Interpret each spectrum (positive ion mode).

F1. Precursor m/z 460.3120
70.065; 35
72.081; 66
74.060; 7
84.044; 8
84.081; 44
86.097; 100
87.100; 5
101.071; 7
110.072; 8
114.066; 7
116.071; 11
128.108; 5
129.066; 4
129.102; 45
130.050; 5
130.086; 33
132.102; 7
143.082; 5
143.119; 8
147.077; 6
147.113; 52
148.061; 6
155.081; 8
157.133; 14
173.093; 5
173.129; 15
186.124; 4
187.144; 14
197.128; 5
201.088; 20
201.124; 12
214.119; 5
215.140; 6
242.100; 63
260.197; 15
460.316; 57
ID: Ion C21H42N5O6+, likely [M+H]+ of C21H41N5O6; structure open. Class: Polypeptides. Estimated probability 0.90. Eluted at 0.6 min.
Peaks:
- 70.065 C4H8N+
- 72.081 C4H10N+
- 74.060 C3H8NO+
- 84.044 C4H6NO+
- 84.081 C5H10N+
- 86.097 C5H12N+
- 101.071 C4H9N2O+
- 110.072 C5H8N3+
- 114.066 C4H8N3O+
- 116.071 C5H10NO2+
- 128.108 C7H14NO+
- 129.066 C5H9N2O2+
- 129.102 C6H13N2O+
- 130.050 C5H8NO3+
- 130.086 C6H12NO2+
- 132.102 C6H14NO2+
- 143.082 C6H11N2O2+
- 143.119 C7H15N2O+
- 147.077 C5H11N2O3+
- 147.113 C6H15N2O2+
- 155.081 C7H11N2O2+
- 157.133 C8H17N2O+
- 173.129 C8H17N2O2+
- 186.124 C8H16N3O2+
- 187.144 C9H19N2O2+
- 201.088 C8H13N2O4+
- 201.124 C9H17N2O3+
- 214.119 C9H16N3O3+
- 215.140 C10H19N2O3+
- 242.100 C9H14N4O4+•
- 260.197 C12H26N3O3+
- 460.316 precursor
Possible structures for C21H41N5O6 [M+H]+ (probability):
- 0.06 CC(C)CC(N)C(=O)NC(C(=O)NC(C(=O)NC(CCCCN)C(=O)O)C(C)C)C(C)O (in silico)
- 0.04 CC(C)CC(NC(=O)C(NC(=O)C(N)C(C)C)C(C)O)C(=O)NC(CCCCN)C(=O)O (in silico)
- 0.90 none of these

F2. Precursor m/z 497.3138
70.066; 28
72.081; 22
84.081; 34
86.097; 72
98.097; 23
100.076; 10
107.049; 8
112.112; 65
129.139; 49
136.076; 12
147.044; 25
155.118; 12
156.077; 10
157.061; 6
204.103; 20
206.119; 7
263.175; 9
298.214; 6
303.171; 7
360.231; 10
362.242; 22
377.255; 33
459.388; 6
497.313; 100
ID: Ion C28H41N4O4+, likely [M+H]+ of C28H40N4O4; structure open. Estimated probability 0.91. Eluted at 2.0 min.
Peaks:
- 70.066 C4H8N+
- 72.081 C4H10N+
- 84.081 C5H10N+
- 86.097 C5H12N+
- 98.097 C6H12N+
- 100.076 C5H10NO+
- 107.049 C7H7O+
- 112.112 C7H14N+
- 129.139 C7H17N2+
- 136.076 C8H10NO+
- 147.044 C9H7O2+
- 155.118 C8H15N2O+
- 156.077 C6H10N3O2+
- 157.061 C6H9N2O3+
- 204.103 C12H14NO2+
- 206.119 C12H16NO2+
- 263.175 C15H23N2O2+
- 298.214 C15H28N3O3+ (C13H13NO lost)
- 303.171 C17H23N2O3+ (C11H18N2O lost)
- 377.255 C20H33N4O3+ (C8H8O lost)
- 497.313 precursor
Possible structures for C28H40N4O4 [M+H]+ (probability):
- 0.20 O=C1CC(c2ccc(O)cc2)NCCCNCCCCN(C(=O)CCc2ccc(O)cc2)CCCN1 (in silico)
- 0.80 none of these

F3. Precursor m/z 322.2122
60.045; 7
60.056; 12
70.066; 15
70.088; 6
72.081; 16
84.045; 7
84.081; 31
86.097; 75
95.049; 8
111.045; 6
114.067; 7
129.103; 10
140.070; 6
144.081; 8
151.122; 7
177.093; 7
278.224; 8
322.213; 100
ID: Composition C17H28N3O3+; not identified further. Estimated probability 0.97. Eluted at 1.5 min.
Peaks:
- 60.045 C2H6NO+
- 70.066 C4H8N+
- 72.081 C4H10N+
- 84.045 C4H6NO+
- 84.081 C5H10N+
- 86.097 C5H12N+
- 95.049 C6H7O+
- 111.045 C6H7O2+
- 114.067 C4H8N3O+
- 129.103 C6H13N2O+ (C11H15NO2 lost)
- 140.070 C7H10NO2+ (C10H18N2O lost)
- 144.081 C10H10N+ (C7H18N2O3 lost)
- 151.122 C9H15N2+ (C8H13NO3 lost)
- 278.224 C16H28N3O+ (CO2 lost)
- 322.213 precursor

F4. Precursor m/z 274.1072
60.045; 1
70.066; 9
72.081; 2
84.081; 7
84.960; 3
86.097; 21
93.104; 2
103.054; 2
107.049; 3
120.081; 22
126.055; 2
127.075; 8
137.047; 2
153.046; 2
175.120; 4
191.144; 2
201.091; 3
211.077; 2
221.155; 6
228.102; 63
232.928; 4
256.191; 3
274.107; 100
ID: Ion C15H16NO4+, likely [M+H]+ of C15H15NO4; structure open. Class: Carboxylic acids and derivatives. Estimated probability 0.93. Eluted at 2.6 min.
Peaks:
- 70.066 C4H8N+
- 84.081 C5H10N+ (C10H6O4 lost)
- 120.081 C8H10N+ (C7H6O4 lost)
- 127.075 C7H11O2+ (C8H5NO2 lost)
- 201.091 C13H13O2+ (C2H3NO2 lost)
- 228.102 C14H14NO2+ (CH2O2 lost)
- 274.107 precursor

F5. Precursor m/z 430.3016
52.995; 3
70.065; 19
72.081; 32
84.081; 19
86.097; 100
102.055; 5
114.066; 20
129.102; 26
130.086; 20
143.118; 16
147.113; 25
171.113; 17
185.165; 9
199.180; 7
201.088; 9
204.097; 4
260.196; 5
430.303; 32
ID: Ion C20H40N5O5+, likely [M+H]+ of C20H39N5O5; structure open. Class: Polypeptides. Estimated probability 0.97. Eluted at 1.2 min.
Peaks:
- 70.065 C4H8N+
- 72.081 C4H10N+
- 84.081 C5H10N+
- 86.097 C5H12N+
- 102.055 C4H8NO2+
- 114.066 C4H8N3O+
- 129.102 C6H13N2O+
- 130.086 C6H12NO2+
- 143.118 C7H15N2O+
- 147.113 C6H15N2O2+
- 171.113 C8H15N2O2+
- 185.165 C10H21N2O+
- 199.180 C11H23N2O+
- 201.088 C8H13N2O4+
- 430.303 precursor

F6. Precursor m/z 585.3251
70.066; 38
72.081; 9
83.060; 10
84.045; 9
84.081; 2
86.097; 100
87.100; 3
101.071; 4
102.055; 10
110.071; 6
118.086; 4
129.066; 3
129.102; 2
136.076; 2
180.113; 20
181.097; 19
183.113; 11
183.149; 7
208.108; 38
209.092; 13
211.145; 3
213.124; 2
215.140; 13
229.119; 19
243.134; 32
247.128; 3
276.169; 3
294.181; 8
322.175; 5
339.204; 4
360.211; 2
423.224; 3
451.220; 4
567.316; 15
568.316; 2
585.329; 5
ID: Ion C26H45N6O9+, likely [M+H]+ of C26H44N6O9; structure open. Class: Polypeptides. Estimated probability 0.96. Eluted at 2.7 min.
Peaks:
- 70.066 C4H8N+
- 72.081 C4H10N+
- 83.060 C4H7N2+
- 84.045 C4H6NO+
- 86.097 C5H12N+
- 101.071 C4H9N2O+
- 102.055 C4H8NO2+
- 110.071 C5H8N3+
- 118.086 C5H12NO2+
- 180.113 C9H14N3O+
- 181.097 C9H13N2O2+
- 183.113 C9H15N2O2+
- 183.149 C10H19N2O+
- 208.108 C10H14N3O2+
- 209.092 C10H13N2O3+
- 215.140 C10H19N2O3+
- 243.134 C11H19N2O4+
- 294.181 C15H24N3O3+
- 567.316 C26H43N6O8+ (H2O lost)
- 585.329 precursor
Possible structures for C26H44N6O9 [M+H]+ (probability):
- 0.15 CC(C)CC(NC(=O)C1CCCN1C(=O)C(N)CCC(N)=O)C(=O)NC(CCC(=O)O)C(=O)NC(C(=O)O)C(C)C (in silico)
- 0.85 none of these

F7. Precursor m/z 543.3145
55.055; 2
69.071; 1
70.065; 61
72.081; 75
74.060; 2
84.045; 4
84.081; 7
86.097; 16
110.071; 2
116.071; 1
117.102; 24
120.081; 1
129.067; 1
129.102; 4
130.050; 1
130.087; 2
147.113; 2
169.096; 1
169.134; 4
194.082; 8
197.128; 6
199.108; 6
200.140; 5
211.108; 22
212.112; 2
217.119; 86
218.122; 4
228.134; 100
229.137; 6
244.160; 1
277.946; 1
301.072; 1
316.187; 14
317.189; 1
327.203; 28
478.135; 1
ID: Ion C24H43N6O8+, likely [M+H]+ of C24H42N6O8; structure open. Class: Carboxylic acids and derivatives. Estimated probability 0.99. Eluted at 2.3 min.
Peaks:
- 70.065 C4H8N+
- 72.081 C4H10N+
- 84.081 C5H10N+
- 86.097 C5H12N+
- 117.102 C5H13N2O+
- 129.102 C6H13N2O+
- 194.082 C10H12NO3+
- 197.128 C10H17N2O2+
- 199.108 C9H15N2O3+
- 200.140 C9H18N3O2+
- 211.108 C10H15N2O3+
- 217.119 C9H17N2O4+
- 228.134 C10H18N3O3+
- 316.187 C14H26N3O5+
Possible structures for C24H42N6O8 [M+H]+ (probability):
- 0.10 CC(C)C(N)C(=O)NC(CCC(N)=O)C(=O)NC(C(=O)N1CCCC1C(=O)NC(C(=O)O)C(C)O)C(C)C (in silico)
- 0.90 none of these

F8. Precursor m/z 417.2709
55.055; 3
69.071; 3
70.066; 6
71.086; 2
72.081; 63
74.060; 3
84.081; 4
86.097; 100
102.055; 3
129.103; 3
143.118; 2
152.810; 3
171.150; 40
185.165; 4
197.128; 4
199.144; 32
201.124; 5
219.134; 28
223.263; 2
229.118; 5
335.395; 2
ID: Ion C19H37N4O6+, likely [M+H]+ of C19H36N4O6; structure open. Class: Polypeptides. Estimated probability 0.99. Eluted at 1.8 min.
Peaks:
- 70.066 C4H8N+
- 72.081 C4H10N+
- 84.081 C5H10N+
- 86.097 C5H12N+
- 171.150 C9H19N2O+
- 199.144 C10H19N2O2+
- 201.124 C9H17N2O3+
- 219.134 C9H19N2O4+ (C10H18N2O2 lost)
- 229.118 C10H17N2O4+ (C9H20N2O2 lost)
Possible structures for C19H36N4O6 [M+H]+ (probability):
- 0.08 CCC(C)C(NC(=O)C(NC(=O)C(N)C(C)C)C(C)C)C(=O)NC(CO)C(=O)O (in silico)
- 0.03 CC(C)CC(NC(=O)C(NC(=O)C(N)C(C)C)C(C)C)C(=O)NC(CO)C(=O)O (in silico)
- 0.89 none of these

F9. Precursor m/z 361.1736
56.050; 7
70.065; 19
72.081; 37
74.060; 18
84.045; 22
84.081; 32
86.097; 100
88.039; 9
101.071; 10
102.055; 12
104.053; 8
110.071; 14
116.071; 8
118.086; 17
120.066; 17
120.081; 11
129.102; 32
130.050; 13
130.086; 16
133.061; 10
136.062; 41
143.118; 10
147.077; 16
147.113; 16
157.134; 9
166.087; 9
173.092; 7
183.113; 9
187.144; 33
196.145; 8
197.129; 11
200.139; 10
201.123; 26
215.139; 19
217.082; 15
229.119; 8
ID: Ion C14H25N4O7+, likely [M+H]+ of C14H24N4O7; structure open. Estimated probability 0.91. Eluted at 0.4 min.
Peaks:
- 56.050 C3H6N+
- 70.065 C4H8N+
- 72.081 C4H10N+
- 74.060 C3H8NO+
- 84.045 C4H6NO+
- 84.081 C5H10N+
- 86.097 C5H12N+
- 88.039 C3H6NO2+
- 101.071 C4H9N2O+
- 102.055 C4H8NO2+
- 110.071 C5H8N3+
- 116.071 C5H10NO2+
- 118.086 C5H12NO2+
- 120.066 C4H10NO3+
- 120.081 C8H10N+
- 129.102 C6H13N2O+
- 130.050 C5H8NO3+
- 130.086 C6H12NO2+
- 133.061 C4H9N2O3+
- 143.118 C7H15N2O+
- 147.077 C5H11N2O3+
- 147.113 C6H15N2O2+
- 157.134 C8H17N2O+
- 166.087 C9H12NO2+ (C5H13N3O5 lost)
- 173.092 C7H13N2O3+ (C7H12N2O4 lost)
- 183.113 C9H15N2O2+ (C5H10N2O5 lost)
- 187.144 C9H19N2O2+ (C5H6N2O5 lost)
- 196.145 C10H18N3O+ (C4H7NO6 lost)
- 197.129 C10H17N2O2+ (C4H8N2O5 lost)
- 200.139 C9H18N3O2+ (C5H7NO5 lost)
- 201.123 C9H17N2O3+ (C5H8N2O4 lost)
- 215.139 C10H19N2O3+ (C4H6N2O4 lost)
- 217.082 C8H13N2O5+ (C6H12N2O2 lost)
- 229.119 C10H17N2O4+ (C4H8N2O3 lost)

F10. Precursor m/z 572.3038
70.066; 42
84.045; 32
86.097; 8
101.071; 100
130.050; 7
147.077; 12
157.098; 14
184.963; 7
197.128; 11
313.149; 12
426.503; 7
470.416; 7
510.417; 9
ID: Ion C24H42N7O9+, likely [M+H]+ of C24H41N7O9; structure open. Class: Polypeptides. Estimated probability 0.93. Eluted at 0.8 min.
Peaks:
- 70.066 C4H8N+
- 84.045 C4H6NO+
- 86.097 C5H12N+
- 101.071 C4H9N2O+
- 130.050 C5H8NO3+
- 147.077 C5H11N2O3+
- 157.098 C7H13N2O2+
- 197.128 C10H17N2O2+
- 313.149 C12H25O9+

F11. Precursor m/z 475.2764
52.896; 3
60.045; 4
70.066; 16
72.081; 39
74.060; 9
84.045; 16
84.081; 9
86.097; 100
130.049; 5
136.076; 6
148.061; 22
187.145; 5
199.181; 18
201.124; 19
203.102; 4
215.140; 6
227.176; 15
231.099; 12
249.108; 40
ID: Composition C21H39N4O8+; not identified further. Estimated probability 1.00. Eluted at 1.9 min.
Peaks:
- 70.066 C4H8N+
- 72.081 C4H10N+
- 74.060 C3H8NO+
- 84.045 C4H6NO+
- 84.081 C5H10N+
- 86.097 C5H12N+
- 130.049 C5H8NO3+
- 136.076 C8H10NO+
- 148.061 C5H10NO4+
- 187.145 C9H19N2O2+
- 199.181 C11H23N2O+
- 201.124 C9H17N2O3+
- 203.102 C8H15N2O4+
- 215.140 C10H19N2O3+
- 227.176 C12H23N2O2+
- 231.099 C9H15N2O5+
- 249.108 C9H17N2O6+

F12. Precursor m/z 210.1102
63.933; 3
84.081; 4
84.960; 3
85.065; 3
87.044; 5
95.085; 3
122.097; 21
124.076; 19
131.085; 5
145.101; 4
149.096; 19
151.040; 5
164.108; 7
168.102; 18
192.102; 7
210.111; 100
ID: Ion C9H17NNaO3+, likely [M+Na]+ of C9H17NO3; structure open. Class: Fatty Acyls. This ion alone may not settle the call. Estimated probability 0.91. Eluted at 2.5 min.
Peaks:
- 84.081 C5H10N+ (C4H7NaO3 lost)
- 85.065 C5H9O+ (C4H8NNaO2 lost)
- 87.044 C4H7O2+ (C5H10NNaO lost)
- 95.085 C7H11+ (C2H6NNaO3 lost)
- 122.097 C8H12N+ (CH5NaO3 lost)
- 124.076 C7H10NO+ (C2H7NaO2 lost)
- 168.102 C9H14NO2+ (H3NaO lost)
- 210.111 precursor

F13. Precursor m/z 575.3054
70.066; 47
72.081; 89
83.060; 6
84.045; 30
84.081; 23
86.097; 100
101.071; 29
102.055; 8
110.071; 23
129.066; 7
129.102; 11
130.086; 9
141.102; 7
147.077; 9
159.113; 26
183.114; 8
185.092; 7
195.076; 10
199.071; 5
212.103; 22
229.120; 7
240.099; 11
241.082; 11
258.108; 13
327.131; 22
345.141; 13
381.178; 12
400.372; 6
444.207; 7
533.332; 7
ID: Ion C24H43N6O10+, likely [M+H]+ of C24H42N6O10; structure open. Class: Carboxylic acids and derivatives. Estimated probability 0.95. Eluted at 2.4 min.
Peaks:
- 70.066 C4H8N+
- 72.081 C4H10N+
- 83.060 C4H7N2+
- 84.045 C4H6NO+
- 84.081 C5H10N+
- 86.097 C5H12N+
- 101.071 C4H9N2O+
- 102.055 C4H8NO2+
- 110.071 C5H8N3+
- 129.066 C5H9N2O2+
- 129.102 C6H13N2O+
- 130.086 C6H12NO2+
- 141.102 C7H13N2O+
- 147.077 C5H11N2O3+
- 159.113 C7H15N2O2+
- 183.114 C9H15N2O2+
- 185.092 C8H13N2O3+
- 199.071 C8H11N2O4+
- 212.103 C9H14N3O3+
- 229.120 C11H13N6+
- 240.099 C10H14N3O4+
- 241.082 C10H13N2O5+
- 258.108 C10H16N3O5+
- 327.131 C13H19N4O6+
- 345.141 C13H21N4O7+
- 381.178 C17H25N4O6+ (C7H18N2O4 lost)

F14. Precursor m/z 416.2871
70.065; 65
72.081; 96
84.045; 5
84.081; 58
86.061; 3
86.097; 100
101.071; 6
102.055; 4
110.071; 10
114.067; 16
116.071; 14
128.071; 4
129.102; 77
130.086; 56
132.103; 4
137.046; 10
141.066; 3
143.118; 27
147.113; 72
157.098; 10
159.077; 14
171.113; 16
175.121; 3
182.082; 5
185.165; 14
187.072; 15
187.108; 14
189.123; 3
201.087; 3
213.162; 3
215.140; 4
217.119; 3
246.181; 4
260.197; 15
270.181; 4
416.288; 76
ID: Level 3: related to the [M+H]+ ion of leucylvalyllysine, CC(C)CC(N)C(=O)NC(C(=O)NC(CCCCN)C(=O)O)C(C)C, with +C2H3NO (+57.0215 Da). That gives C19H37N5O5 ([M+H]+). The link is tentative. Eluted at 0.5 min.
Peaks:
- 70.065 C4H8N+
- 72.081 C4H10N+
- 84.045 C4H6NO+
- 84.081 C5H10N+
- 86.097 C5H12N+
- 101.071 C4H9N2O+
- 102.055 C4H8NO2+
- 110.071 C5H8N3+
- 116.071 C5H10NO2+
- 129.102 C6H13N2O+
- 130.086 C6H12NO2+
- 141.066 C6H9N2O2+
- 143.118 C7H15N2O+
- 147.113 C6H15N2O2+
- 159.077 C6H11N2O3+
- 182.082 C9H12NO3+
- 185.165 C10H21N2O+
- 187.072 C7H11N2O4+
- 187.108 C8H15N2O3+
- 189.123 C8H17N2O3+
- 217.119 C9H17N2O4+ (C10H21N3O lost)
- 246.181 C11H24N3O3+ (C8H14N2O2 lost)
- 260.197 C12H26N3O3+ (C7H12N2O2 lost)
- 270.181 C13H24N3O3+ (C6H14N2O2 lost)
- 416.288 precursor

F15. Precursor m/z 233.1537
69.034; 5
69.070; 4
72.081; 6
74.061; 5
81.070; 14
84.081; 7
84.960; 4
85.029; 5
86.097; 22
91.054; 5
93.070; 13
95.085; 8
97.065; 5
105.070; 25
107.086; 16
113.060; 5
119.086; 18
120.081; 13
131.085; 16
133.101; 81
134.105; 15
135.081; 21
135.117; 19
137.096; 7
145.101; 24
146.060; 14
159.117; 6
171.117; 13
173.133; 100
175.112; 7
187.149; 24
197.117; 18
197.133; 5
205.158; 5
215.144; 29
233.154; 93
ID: The ion is best explained as C15H21O2+. Eluted at 2.3 min.
Peaks:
- 69.034 C4H5O+ (C11H16O lost)
- 69.070 C5H9+ (C10H12O2 lost)
- 81.070 C6H9+ (C9H12O2 lost)
- 85.029 C4H5O2+ (C11H16 lost)
- 91.054 C7H7+ (C8H14O2 lost)
- 93.070 C7H9+ (C8H12O2 lost)
- 95.085 C7H11+ (C8H10O2 lost)
- 97.065 C6H9O+ (C9H12O lost)
- 105.070 C8H9+ (C7H12O2 lost)
- 107.086 C8H11+ (C7H10O2 lost)
- 113.060 C6H9O2+ (C9H12 lost)
- 119.086 C9H11+ (C6H10O2 lost)
- 131.085 C10H11+ (C5H10O2 lost)
- 133.101 C10H13+ (C5H8O2 lost)
- 135.081 C9H11O+ (C6H10O lost)
- 135.117 C10H15+ (C5H6O2 lost)
- 137.096 C9H13O+ (C6H8O lost)
- 145.101 C11H13+ (C4H8O2 lost)
- 159.117 C12H15+ (C3H6O2 lost)
- 171.117 C13H15+ (C2H6O2 lost)
- 173.133 C13H17+ (C2H4O2 lost)
- 175.112 C12H15O+ (C3H6O lost)
- 187.149 C14H19+ (CH2O2 lost)
- 197.133 C15H17+ (2 H2O lost)
- 205.158 C14H21O+ (CO lost)
- 215.144 C15H19O+ (H2O lost)
- 233.154 precursor

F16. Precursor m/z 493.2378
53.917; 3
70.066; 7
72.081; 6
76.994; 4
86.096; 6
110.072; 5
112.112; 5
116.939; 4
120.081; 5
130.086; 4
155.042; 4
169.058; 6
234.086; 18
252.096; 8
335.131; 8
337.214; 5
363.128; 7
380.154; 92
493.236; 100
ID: Ion C20H34N6NaO7+, likely [M+Na]+ of C20H34N6O7; structure open. Estimated probability 0.91. Eluted at 1.9 min.
Peaks:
- 70.066 C4H8N+
- 72.081 C4H10N+
- 86.096 C5H12N+
- 110.072 C5H8N3+
- 112.112 C7H14N+
- 120.081 C8H10N+
- 130.086 C6H12NO2+
- 169.058 C5H10N2NaO3+
- 234.086 C9H13N3NaO3+
- 252.096 C9H15N3NaO4+
- 335.131 C10H19N6O7+ (C10H15Na lost)
- 337.214 C19H25N6+ (CH9NaO7 lost)
- 363.128 C14H20N4NaO6+ (C6H14N2O lost)
- 380.154 C14H23N5NaO6+ (C6H11NO lost)
- 493.236 precursor
Possible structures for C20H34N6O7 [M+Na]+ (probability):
- 0.10 CCC(C)C(NC(=O)C(CCC(N)=O)NC(=O)C1CCCN1C(=O)C(N)CC(N)=O)C(=O)O (in silico)
- 0.90 none of these

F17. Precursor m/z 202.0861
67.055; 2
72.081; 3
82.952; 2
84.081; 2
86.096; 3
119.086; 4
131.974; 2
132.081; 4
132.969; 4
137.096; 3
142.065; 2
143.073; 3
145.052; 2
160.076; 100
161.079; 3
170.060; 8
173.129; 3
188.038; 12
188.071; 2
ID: Tentative composition C12H12NO2+. Estimated probability 0.50. Eluted at 2.4 min.
Peaks:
- 160.076 C10H10NO+ (C2H2O lost)
- 170.060 C11H8NO+ (CH4O lost)

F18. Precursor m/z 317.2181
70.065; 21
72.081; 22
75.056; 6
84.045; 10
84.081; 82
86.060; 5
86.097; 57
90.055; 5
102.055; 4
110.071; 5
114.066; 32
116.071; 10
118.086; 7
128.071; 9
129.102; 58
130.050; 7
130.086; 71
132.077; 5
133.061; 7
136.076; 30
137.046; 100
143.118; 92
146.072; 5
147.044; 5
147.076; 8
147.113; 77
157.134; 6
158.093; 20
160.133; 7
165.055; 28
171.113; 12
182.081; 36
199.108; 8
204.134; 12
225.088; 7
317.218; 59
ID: Ion C14H29N4O4+, likely [M+H]+ of C14H28N4O4; structure open. Class: Polypeptides. Estimated probability 0.99. Eluted at 0.3 min.
Peaks:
- 70.065 C4H8N+
- 72.081 C4H10N+
- 75.056 C2H7N2O+
- 84.045 C4H6NO+
- 84.081 C5H10N+
- 86.060 C4H8NO+
- 86.097 C5H12N+
- 90.055 C3H8NO2+
- 102.055 C4H8NO2+
- 110.071 C5H8N3+
- 114.066 C4H8N3O+
- 118.086 C5H12NO2+ (C9H17N3O2 lost)
- 128.071 C6H10NO2+ (C8H19N3O2 lost)
- 129.102 C6H13N2O+ (C8H16N2O3 lost)
- 130.050 C5H8NO3+ (C9H21N3O lost)
- 130.086 C6H12NO2+ (C8H17N3O2 lost)
- 132.077 C4H10N3O2+ (C10H19NO2 lost)
- 133.061 C4H9N2O3+ (C10H20N2O lost)
- 136.076 C8H10NO+ (C6H19N3O3 lost)
- 137.046 C5H5N4O+ (C9H24O3 lost)
- 143.118 C7H15N2O+ (C7H14N2O3 lost)
- 146.072 C8H8N3+ (C6H21NO4 lost)
- 147.044 C9H7O2+ (C5H22N4O2 lost)
- 147.076 C5H11N2O3+ (C9H18N2O lost)
- 147.113 C6H15N2O2+ (C8H14N2O2 lost)
- 157.134 C8H17N2O+ (C6H12N2O3 lost)
- 158.093 C6H12N3O2+ (C8H17NO2 lost)
- 160.133 C8H18NO2+ (C6H11N3O2 lost)
- 165.055 C9H9O3+ (C5H20N4O lost)
- 171.113 C8H15N2O2+ (C6H14N2O2 lost)
- 199.108 C9H15N2O3+ (C5H14N2O lost)
- 204.134 C8H18N3O3+ (C6H11NO lost)
- 317.218 precursor
Possible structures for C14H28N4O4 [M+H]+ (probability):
- 0.06 glycylisoleucyllysine, CCC(C)C(NC(=O)CN)C(=O)NC(CCCCN)C(=O)O
- 0.03 leucylglycyllysine, CC(C)CC(N)C(=O)NCC(=O)NC(CCCCN)C(=O)O
- 0.03 isoleucylglycyllysine, CCC(C)C(N)C(=O)NCC(=O)NC(CCCCN)C(=O)O
- 0.88 none of these
